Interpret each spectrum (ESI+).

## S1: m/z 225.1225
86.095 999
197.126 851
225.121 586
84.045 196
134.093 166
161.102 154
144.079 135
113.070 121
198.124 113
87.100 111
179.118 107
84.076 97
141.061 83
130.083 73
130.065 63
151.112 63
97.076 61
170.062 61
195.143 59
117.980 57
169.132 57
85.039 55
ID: The ion is C11H17N2O3+. Eluted at 1.1 min.
Fragment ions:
  85.039 = C3H5N2O+ (C8H12O2 lost)
  86.095 = C5H12N+ (C6H5NO3 lost)
  97.076 = C5H9N2+ (C6H8O3 lost)
  113.070 = C5H9N2O+ (C6H8O2 lost)
  144.079 = C10H10N+ (CH7NO3 lost)
  169.132 = C9H17N2O+ (C2O2 lost)
  197.126 = C10H17N2O2+ (CO lost)
  225.121 = C11H17N2O3+ precursor
Chance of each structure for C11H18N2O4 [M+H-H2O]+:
  Pyroglutamylleucine, CC(C)CC(NC(=O)C1CCC(=O)N1)C(=O)O, p=17%
  CC(C)CC1NC(=O)C(CCC(=O)O)NC1=O, p=6%
  3-(5-butan-2-yl-3,6-dioxopiperazin-2-yl)propanoic acid, CCC(C)C1NC(=O)C(CCC(=O)O)NC1=O, p=4%
  none of these, p=73%

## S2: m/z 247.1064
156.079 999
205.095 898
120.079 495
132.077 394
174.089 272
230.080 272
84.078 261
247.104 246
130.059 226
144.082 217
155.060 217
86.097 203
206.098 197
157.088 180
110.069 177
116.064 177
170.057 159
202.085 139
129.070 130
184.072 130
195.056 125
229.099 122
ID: The ion is C13H15N2O3+. Eluted at 1.3 min.
Fragment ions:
  156.079 = C11H10N+ (C2H5NO3 lost)
  157.088 = C11H11N+•
  174.089 = C11H12NO+ (C2H3NO2 lost)
  202.085 = C12H12NO2+ (CH3NO lost)
  205.095 = C11H13N2O2+ (C2H2O lost)
  230.080 = C13H12NO3+ (NH3 lost)
  247.104 = C13H15N2O3+ precursor

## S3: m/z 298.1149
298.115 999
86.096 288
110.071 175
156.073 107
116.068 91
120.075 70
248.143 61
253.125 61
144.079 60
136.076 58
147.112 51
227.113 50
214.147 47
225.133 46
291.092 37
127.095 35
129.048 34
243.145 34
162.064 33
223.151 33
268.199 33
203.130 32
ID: The ion is C14H17N3NaO3+. Another ion of the same compound would help confirm this. Eluted at 1.2 min.
Fragment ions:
  86.096 = C5H12N+
  110.071 = C5H8N3+ (C9H9NaO3 lost)
  116.068 = C5H10NO2+ (C9H7N2NaO lost)
  144.079 = C10H10N+ (C4H7N2NaO3 lost)
  156.073 = C4H11N3NaO2+ (C10H6O lost)
  162.064 = C8H8N3O+ (C6H9NaO2 lost)
  227.113 = C12H16N2NaO+ (C2HNO2 lost)
  298.115 = C14H17N3NaO3+ precursor

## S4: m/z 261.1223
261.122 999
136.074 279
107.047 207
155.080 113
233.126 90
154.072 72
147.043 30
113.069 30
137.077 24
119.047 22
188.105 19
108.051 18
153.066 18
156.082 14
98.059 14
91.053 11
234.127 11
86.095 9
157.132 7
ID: Formula C14H16N2O3, ion [M+H]+. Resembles cyclo(tyrosyl-prolyl) (O=C1C(Cc2ccc(O)cc2)N=C(O)C2CCCN12) but not peak for peak; possibly an isomer. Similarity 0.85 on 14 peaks. Eluted at 1.4 min.
Fragment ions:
  91.053 = C7H7+ (C7H10N2O3 lost)
  98.059 = C5H8NO+ (C9H9NO2 lost)
  107.047 = C7H7O+ (C7H10N2O2 lost)
  113.069 = C5H9N2O+ (C9H8O2 lost)
  119.047 = C8H7O+ (C6H10N2O2 lost)
  136.074 = C8H10NO+ (C6H7NO2 lost)
  147.043 = C9H7O2+ (C5H10N2O lost)
  154.072 = C7H10N2O2+•
  155.080 = C7H11N2O2+ (C7H6O lost)
  188.105 = C12H14NO+ (C2H3NO2 lost)
  233.126 = C13H17N2O2+ (CO lost)
  261.122 = C14H17N2O3+ precursor

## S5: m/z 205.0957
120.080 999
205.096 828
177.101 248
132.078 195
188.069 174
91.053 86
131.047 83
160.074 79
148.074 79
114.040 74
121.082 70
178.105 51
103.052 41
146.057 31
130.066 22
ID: The ion is C11H13N2O2+. Eluted at 1.3 min.
Fragment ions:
  91.053 = C7H7+ (C4H6N2O2 lost)
  103.052 = C8H7+ (C3H6N2O2 lost)
  131.047 = C9H7O+ (C2H6N2O lost)
  148.074 = C9H10NO+ (C2H3NO lost)
  160.074 = C10H10NO+ (CH3NO lost)
  177.101 = C10H13N2O+ (CO lost)
  188.069 = C11H10NO2+ (NH3 lost)
  205.096 = C11H13N2O2+ precursor

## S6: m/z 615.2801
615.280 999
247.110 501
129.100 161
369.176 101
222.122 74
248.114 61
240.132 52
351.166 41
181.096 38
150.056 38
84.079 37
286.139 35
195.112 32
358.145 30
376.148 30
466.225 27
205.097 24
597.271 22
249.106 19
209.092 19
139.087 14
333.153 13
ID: Best formula C32H35FN8O4 as [M+H]+; not identified further. Eluted at 1.3 min.
Fragment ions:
  84.079 = C5H10N+
  129.100 = C6H13N2O+
  195.112 = C7H16FN2O3+
  205.097 = C8H14FN2O3+
  597.271 = C32H34FN8O3+ (H2O lost)
  615.280 = C32H36FN8O4+ precursor

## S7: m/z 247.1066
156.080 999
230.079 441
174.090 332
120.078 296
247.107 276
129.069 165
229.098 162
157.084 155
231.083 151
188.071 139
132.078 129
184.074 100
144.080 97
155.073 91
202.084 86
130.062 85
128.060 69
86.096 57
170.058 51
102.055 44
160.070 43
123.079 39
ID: Likely formula C13H14N2O3 ([M+H]+, ion C13H15N2O3+). Eluted at 1.2 min.
Fragment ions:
  102.055 = C4H8NO2+ (C9H7NO lost)
  129.069 = C10H9+ (C3H6N2O3 lost)
  144.080 = C10H10N+ (C3H5NO3 lost)
  156.080 = C11H10N+ (C2H5NO3 lost)
  170.058 = C11H8NO+ (C2H7NO2 lost)
  174.090 = C11H12NO+ (C2H3NO2 lost)
  184.074 = C12H10NO+ (CH5NO2 lost)
  202.084 = C12H12NO2+ (CH3NO lost)
  230.079 = C13H12NO3+ (NH3 lost)
  247.107 = C13H15N2O3+ precursor
Chance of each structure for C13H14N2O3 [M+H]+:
  O=C(O)C1Cc2c([nH]c3ccccc23)C(CO)N1, p=43%
  2-amino-5-(1H-indol-3-yl)-4-oxopentanoic acid, NC(CC(=O)Cc1c[nH]c2ccccc12)C(=O)O, p=4%
  none of these, p=53%

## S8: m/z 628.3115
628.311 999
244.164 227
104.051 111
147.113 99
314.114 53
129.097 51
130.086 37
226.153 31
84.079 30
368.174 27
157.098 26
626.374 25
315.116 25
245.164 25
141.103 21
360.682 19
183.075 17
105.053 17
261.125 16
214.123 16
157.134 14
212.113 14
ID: Likely formula C27H45N7O8S ([M+H]+, ion C27H46N7O8S+). Eluted at 1.4 min.
Fragment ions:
  84.079 = C5H10N+
  104.051 = C4H10NS+
  183.075 = C8H11N2O3+
  212.113 = C8H14N5O2+
  226.153 = C11H20N3O2+
  244.164 = C11H22N3O3+
  368.174 = C12H26N5O8+
  628.311 = C27H46N7O8S+ precursor
Chance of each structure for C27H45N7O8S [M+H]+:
  CSCCC(NC(=O)C(C)NC(=O)C1CCC(=O)N1)C(=O)NC(C)C(=O)N1CCCC1C(=O)NC(CCCCN)C(=O)O (in silico), p=20%
  none of these, p=80%

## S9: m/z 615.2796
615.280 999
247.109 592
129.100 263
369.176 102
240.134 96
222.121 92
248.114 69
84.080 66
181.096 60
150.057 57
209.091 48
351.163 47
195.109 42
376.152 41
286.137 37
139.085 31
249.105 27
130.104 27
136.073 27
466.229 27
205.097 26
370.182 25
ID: Likely formula C26H42N6O9S ([M+H]+, ion C26H43N6O9S+). Eluted at 1.3 min.
Fragment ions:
  84.080 = C5H10N+
  129.100 = C6H13N2O+
  139.085 = C7H11N2O+
  150.057 = C5H12NO2S+
  181.096 = C9H13N2O2+
  209.091 = C10H13N2O3+
  222.121 = C11H16N3O2+
  286.137 = C12H20N3O5+
  466.229 = C18H36N5O7S+ (C8H7NO2 lost)
  615.280 = C26H43N6O9S+ precursor
Chance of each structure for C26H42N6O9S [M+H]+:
  CSCCC(NC(=O)C1CCCN1C(=O)C(CCC(=O)O)NC(=O)C(CCCCN)NC(=O)C1CCC(=O)N1)C(=O)O (in silico), p=23%
  none of these, p=77%

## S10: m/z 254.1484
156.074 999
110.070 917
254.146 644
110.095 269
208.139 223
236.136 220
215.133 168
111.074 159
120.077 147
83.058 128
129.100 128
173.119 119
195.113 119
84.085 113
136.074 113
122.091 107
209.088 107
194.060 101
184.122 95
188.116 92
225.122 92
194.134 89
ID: Likely formula C12H19N3O3 ([M+H]+, ion C12H20N3O3+). Likely class: Carboxylic acids and derivatives. Eluted at 1.2 min.
Fragment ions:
  110.070 = C5H8N3+ (C7H12O3 lost)
  110.095 = C7H12N+ (C5H8N2O3 lost)
  122.091 = C3H12N3O2+ (C9H8O lost)
  129.100 = C6H13N2O+ (C6H7NO2 lost)
  136.074 = C8H10NO+ (C4H10N2O2 lost)
  156.074 = C6H10N3O2+ (C6H10O lost)
  188.116 = C11H14N3+ (CH6O3 lost)
  225.122 = C11H17N2O3+ (CH3N lost)
  236.136 = C12H18N3O2+ (H2O lost)
  254.146 = C12H20N3O3+ precursor
Chance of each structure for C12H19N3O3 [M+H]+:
  2-(hexanoylamino)-3-(1H-imidazol-5-yl)propanoic acid, CCCCCC(=O)NC(Cc1cnc[nH]1)C(=O)O, p=22%
  His-C6:0, CCCCCC(=O)NC(Cc1ncc[nH]1)C(=O)O, p=7%
  CC(C)CCC(=O)NC(Cc1cnc[nH]1)C(=O)O (in silico), p=5%
  none of these, p=66%

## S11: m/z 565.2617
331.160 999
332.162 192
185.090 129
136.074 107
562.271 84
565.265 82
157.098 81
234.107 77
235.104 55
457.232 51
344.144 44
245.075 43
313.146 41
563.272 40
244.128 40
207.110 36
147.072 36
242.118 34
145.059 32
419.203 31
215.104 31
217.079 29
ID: Likely formula C25H36N6O9 ([M+H]+, ion C25H37N6O9+). Likely class: Polypeptides. Eluted at 1.0 min.
Fragment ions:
  136.074 = C8H10NO+
  185.090 = C8H13N2O3+
  234.107 = C8H16N3O5+
Chance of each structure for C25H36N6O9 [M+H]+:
  CC(N)C(=O)NC(Cc1ccc(O)cc1)C(=O)N1CCCC1C(=O)NC(CO)C(=O)NCC(=O)NC(C)C(=O)O (in silico), p=10%
  CC(NC(=O)CNC(=O)C(CO)NC(=O)C1CCCN1C(=O)C(C)NC(=O)C(N)Cc1ccc(O)cc1)C(=O)O (in silico), p=3%
  none of these, p=87%

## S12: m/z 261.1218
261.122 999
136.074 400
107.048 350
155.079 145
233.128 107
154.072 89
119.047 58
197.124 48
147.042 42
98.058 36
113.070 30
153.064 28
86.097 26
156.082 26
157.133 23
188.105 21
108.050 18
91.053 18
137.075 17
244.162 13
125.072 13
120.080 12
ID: Tentative: cyclo(tyrosyl-prolyl) (C14H16N2O3, [M+H]+), Oc1ccc(CC2N=C(O)C3CCCN3C2=O)cc1, or a close isomer. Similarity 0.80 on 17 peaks. Eluted at 1.4 min.
Fragment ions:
  91.053 = C7H7+ (C7H10N2O3 lost)
  98.058 = C5H8NO+ (C9H9NO2 lost)
  107.048 = C7H7O+ (C7H10N2O2 lost)
  113.070 = C5H9N2O+ (C9H8O2 lost)
  119.047 = C8H7O+ (C6H10N2O2 lost)
  136.074 = C8H10NO+ (C6H7NO2 lost)
  147.042 = C9H7O2+ (C5H10N2O lost)
  153.064 = C7H9N2O2+ (C7H8O lost)
  154.072 = C7H10N2O2+•
  155.079 = C7H11N2O2+ (C7H6O lost)
  188.105 = C12H14NO+ (C2H3NO2 lost)
  261.122 = C14H17N2O3+ precursor

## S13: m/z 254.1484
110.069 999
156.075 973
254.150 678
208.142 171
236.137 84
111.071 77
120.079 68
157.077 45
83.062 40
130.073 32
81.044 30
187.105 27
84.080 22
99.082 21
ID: Putatively His-C6:0 (C12H19N3O3, [M+H]+): CCCCCC(=O)NC(Cc1ncc[nH]1)C(=O)O Could also be CCCCCC(=O)NC(Cc1c[nH]cn1)C(=O)O. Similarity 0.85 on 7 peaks. Eluted at 1.1 min.
Fragment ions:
  110.069 = C5H8N3+ (C7H12O3 lost)
  156.075 = C6H10N3O2+ (C6H10O lost)
  208.142 = C11H18N3O+ (CH2O2 lost)
  254.150 = C12H20N3O3+ precursor

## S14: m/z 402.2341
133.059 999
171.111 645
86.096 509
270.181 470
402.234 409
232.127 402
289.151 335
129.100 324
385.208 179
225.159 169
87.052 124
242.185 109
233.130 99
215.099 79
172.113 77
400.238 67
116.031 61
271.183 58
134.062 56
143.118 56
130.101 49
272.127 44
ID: Likely formula C17H31N5O6 ([M+H]+, ion C17H32N5O6+). Eluted at 0.9 min.
Fragment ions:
  86.096 = C5H12N+
  129.100 = C6H13N2O+
  133.059 = C4H9N2O3+
  171.111 = C8H15N2O2+
  215.099 = C9H15N2O4+ (C8H17N3O2 lost)
  232.127 = C9H18N3O4+ (C8H14N2O2 lost)
  289.151 = C16H21N2O3+ (CH11N3O3 lost)
  402.234 = C17H32N5O6+ precursor
Chance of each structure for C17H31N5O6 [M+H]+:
  CCC(C)C(N)C(=O)NCC(=O)NC(C(=O)NC(CC(N)=O)C(=O)O)C(C)C (in silico), p=7%
  CC(C)CC(N)C(=O)NCC(=O)NC(C(=O)NC(CC(N)=O)C(=O)O)C(C)C (in silico), p=5%
  none of these, p=88%

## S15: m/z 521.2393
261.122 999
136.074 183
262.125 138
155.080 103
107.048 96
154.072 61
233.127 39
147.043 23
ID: The ion is C28H33N4O6+. Eluted at 1.4 min.
Fragment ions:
  107.048 = C7H7O+
  136.074 = C8H10NO+
  155.080 = C7H11N2O2+
  261.122 = C14H17N2O3+

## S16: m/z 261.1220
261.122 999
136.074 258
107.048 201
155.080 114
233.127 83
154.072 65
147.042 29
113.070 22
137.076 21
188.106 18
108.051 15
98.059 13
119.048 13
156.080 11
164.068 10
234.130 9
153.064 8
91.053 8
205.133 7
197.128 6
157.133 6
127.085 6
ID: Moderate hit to cyclo(tyrosyl-prolyl), O=C1C(Cc2ccc(O)cc2)N=C(O)C2CCCN12; C14H16N2O3 as [M+H]+. The formula is firmer than the structure. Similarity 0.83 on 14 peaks. Eluted at 1.4 min.
Fragment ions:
  91.053 = C7H7+ (C7H10N2O3 lost)
  98.059 = C5H8NO+ (C9H9NO2 lost)
  107.048 = C7H7O+ (C7H10N2O2 lost)
  113.070 = C5H9N2O+ (C9H8O2 lost)
  119.048 = C8H7O+ (C6H10N2O2 lost)
  127.085 = C6H11N2O+ (C8H6O2 lost)
  136.074 = C8H10NO+ (C6H7NO2 lost)
  147.042 = C9H7O2+ (C5H10N2O lost)
  153.064 = C7H9N2O2+ (C7H8O lost)
  154.072 = C7H10N2O2+•
  155.080 = C7H11N2O2+ (C7H6O lost)
  188.106 = C12H14NO+ (C2H3NO2 lost)
  233.127 = C13H17N2O2+ (CO lost)
  261.122 = C14H17N2O3+ precursor

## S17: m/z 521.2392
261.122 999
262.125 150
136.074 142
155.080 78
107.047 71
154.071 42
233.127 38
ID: The ion is C28H33N4O6+. Eluted at 1.4 min.
Fragment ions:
  107.047 = C7H7O+
  136.074 = C8H10NO+
  155.080 = C7H11N2O2+
  261.122 = C14H17N2O3+

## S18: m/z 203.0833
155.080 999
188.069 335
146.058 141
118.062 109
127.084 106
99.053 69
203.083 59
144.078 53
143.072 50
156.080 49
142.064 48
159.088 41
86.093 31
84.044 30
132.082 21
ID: Likely formula C8H14N2O2S ([M+H]+, ion C8H15N2O2S+). Eluted at 1.0 min.
Fragment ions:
  99.053 = C4H7N2O+ (C4H8OS lost)
  155.080 = C7H11N2O2+ (CH4S lost)
  203.083 = C8H15N2O2S+ precursor

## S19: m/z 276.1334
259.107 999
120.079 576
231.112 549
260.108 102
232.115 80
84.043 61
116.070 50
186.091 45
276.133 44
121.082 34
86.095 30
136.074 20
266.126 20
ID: The ion is C14H18N3O3+. Eluted at 1.2 min.
Fragment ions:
  84.043 = C4H6NO+ (C10H12N2O2 lost)
  116.070 = C5H10NO2+ (C9H8N2O lost)
  186.091 = C12H12NO+ (C2H6N2O2 lost)
  231.112 = C13H15N2O2+ (CH3NO lost)
  259.107 = C14H15N2O3+ (NH3 lost)
  276.133 = C14H18N3O3+ precursor
Chance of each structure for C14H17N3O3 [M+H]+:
  Cyclo(S-Phe-S-Gln), NC(=O)CCC1NC(=O)C(Cc2ccccc2)NC1=O, p=30%
  none of these, p=70%

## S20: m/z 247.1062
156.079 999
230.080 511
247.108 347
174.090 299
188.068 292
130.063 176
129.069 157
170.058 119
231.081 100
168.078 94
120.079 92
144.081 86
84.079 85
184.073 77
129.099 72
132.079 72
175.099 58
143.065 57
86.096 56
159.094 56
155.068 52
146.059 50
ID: The ion is C13H15N2O3+. Eluted at 1.3 min.
Fragment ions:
  84.079 = C5H10N+ (C8H5NO3 lost)
  129.069 = C10H9+ (C3H6N2O3 lost)
  130.063 = C9H8N+ (C4H7NO3 lost)
  132.079 = C9H10N+ (C4H5NO3 lost)
  146.059 = C9H8NO+ (C4H7NO2 lost)
  155.068 = C8H11O3+ (C5H4N2 lost)
  156.079 = C11H10N+ (C2H5NO3 lost)
  170.058 = C11H8NO+ (C2H7NO2 lost)
  174.090 = C11H12NO+ (C2H3NO2 lost)
  184.073 = C12H10NO+ (CH5NO2 lost)
  188.068 = C11H10NO2+ (C2H5NO lost)
  230.080 = C13H12NO3+ (NH3 lost)

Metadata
Species named by the depositors: Homo sapiens
Instrument: maXis
Method: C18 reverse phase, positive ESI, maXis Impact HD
Material: culture supernatant
Strain: Megasphaera sp. DNF00912
Extract: SPE, 100% methanol elution
Setting: anaerobic
Medium: tryptic soy broth
Study: HMP cultures full set
Accession: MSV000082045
